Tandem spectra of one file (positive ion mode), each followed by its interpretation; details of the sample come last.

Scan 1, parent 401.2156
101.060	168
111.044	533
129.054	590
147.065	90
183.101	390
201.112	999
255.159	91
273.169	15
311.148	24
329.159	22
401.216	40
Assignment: Composition C20H33O8+; not identified further. Class: Carboxylic acids and derivatives. RT 7.0 min.

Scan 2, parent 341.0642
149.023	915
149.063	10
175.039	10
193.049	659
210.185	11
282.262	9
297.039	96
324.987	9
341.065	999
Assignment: Fragment formulas: 297.039 C16H9O6+, 193.049 C10H9O4+, 149.023 C8H5O3+. Composition C18H13O7+; not identified further. Class: Carboxylic acids and derivatives. RT 8.4 min.

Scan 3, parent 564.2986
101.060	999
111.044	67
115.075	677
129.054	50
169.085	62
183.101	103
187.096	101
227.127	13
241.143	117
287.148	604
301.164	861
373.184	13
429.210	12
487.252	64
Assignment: C26H46NO12+; most likely C26H42O12 as [M+NH4]+. No structure assigned. Class: Carboxylic acids and derivatives. RT 7.5 min.

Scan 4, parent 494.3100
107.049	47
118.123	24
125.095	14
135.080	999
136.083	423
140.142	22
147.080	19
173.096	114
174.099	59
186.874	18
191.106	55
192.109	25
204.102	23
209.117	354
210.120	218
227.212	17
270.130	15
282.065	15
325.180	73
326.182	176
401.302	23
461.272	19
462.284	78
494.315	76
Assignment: C27H44NO7+; most likely C27H40O7 as [M+NH4]+. No structure assigned. Class: Benzene and substituted derivatives. RT 8.9 min.
Structure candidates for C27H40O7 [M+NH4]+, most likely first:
- CCCCOCCOCC(O)COc1ccc(C(C)(C)c2ccc(OCC(O)CO)cc2)cc1 (0.56)
- something else (0.44)

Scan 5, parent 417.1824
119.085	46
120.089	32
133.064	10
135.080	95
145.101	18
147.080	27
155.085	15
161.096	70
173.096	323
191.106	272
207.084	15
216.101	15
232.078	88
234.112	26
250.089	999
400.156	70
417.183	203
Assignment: Assigned ions: 250.089 C13H16NO2S+, 191.106 C12H15O2+, 173.096 C12H13O+. C22H29N2O4S+; most likely C22H25NO4S as [M+NH4]+. No structure assigned. Class: Benzene and substituted derivatives. RT 7.7 min.

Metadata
Organism or sample type: Homo sapiens
Instrument: LTQ Orbitrap Velos
Treatment: icMERS-CoV infection
Time: 0 h
Material: primary lung fibroblasts
Method: lipidomics LC-MS/MS, HSST3 column, positive mode
Project: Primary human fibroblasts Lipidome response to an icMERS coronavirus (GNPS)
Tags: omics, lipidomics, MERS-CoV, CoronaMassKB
